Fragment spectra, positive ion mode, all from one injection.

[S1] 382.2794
55.895:57; 57.034:77 C3H5O+; 59.050:999 C3H7O+; 97.065:100 C6H9O+; 115.075:687 C6H11O2+; 117.091:295 C6H13O2+;
129.887:54; 134.177:60; 175.132:93 C9H19O3+
Call: Likely formula C18H36O7 ([M+NH4]+, ion C18H40NO7+). Class: Organooxygen compounds. (p = 0.98). Eluted at 234 s.

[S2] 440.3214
57.034:68 C3H5O+; 59.050:999 C3H7O+; 80.948:61; 90.977:171; 97.065:63 C6H9O+; 115.075:622 C6H11O2+;
117.091:421 C6H13O2+; 173.117:63 C9H17O3+; 175.133:172 C9H19O3+; 333.757:56
Call: Likely formula C21H42O8 ([M+NH4]+, ion C21H46NO8+). Class: Organooxygen compounds. (p = 0.98). Eluted at 259 s.
Structure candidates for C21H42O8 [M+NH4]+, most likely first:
  CC(O)COC(C)COC(C)COC(C)COC(C)COC(C)COCC1CO1 (in silico), p=10%
  CC(=O)COC(C)COC(C)COC(C)COC(C)COC(C)COC(C)CO (in silico), p=3%
  something else, p=87%

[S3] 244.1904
81.070:89 C6H9+ loss of C7H17NO3; 83.085:76 C6H11+ loss of C7H15NO3; 95.085:78 C7H11+ loss of C6H15NO3; 100.076:73 C5H10NO+ loss of C8H16O2; 107.086:71 C8H11+ loss of C5H15NO3; 163.148:133 C12H19+ loss of CH7NO3;
180.175:263 C12H22N+ loss of CH2O2 + H2O; 226.180:999 C13H24NO2+ loss of H2O; 226.215:276; 227.183:79
Call: Likely formula C13H25NO3 ([M+H]+, ion C13H26NO3+). Class: Fatty Acyls. (p = 0.97). Eluted at 262 s.
Structure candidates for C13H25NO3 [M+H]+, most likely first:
  13-amino-13-oxotridecanoic acid, NC(=O)CCCCCCCCCCCC(=O)O (in silico), p=21%
  something else, p=79%

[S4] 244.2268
70.065:30; 86.060:83 C4H8NO+ loss of C10H22O; 100.075:175 C5H10NO+ loss of C9H20O; 120.080:31; 162.008:30; 180.174:34;
226.182:199; 226.216:999 C14H28NO+ loss of H2O; 227.221:32; 244.227:426 C14H30NO2+ precursor
Call: Likely formula C14H29NO2 ([M+H]+, ion C14H30NO2+). (p = 0.85). Eluted at 263 s.

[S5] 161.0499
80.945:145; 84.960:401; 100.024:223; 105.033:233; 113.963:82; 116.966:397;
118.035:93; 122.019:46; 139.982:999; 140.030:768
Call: Unknown. Eluted at 276 s.

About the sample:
Instrument: Q Exactive
Study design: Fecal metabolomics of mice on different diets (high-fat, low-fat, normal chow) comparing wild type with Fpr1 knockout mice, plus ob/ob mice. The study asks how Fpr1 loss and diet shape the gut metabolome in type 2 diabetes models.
This injection: run type: blank
Project: SEED - Fpr1
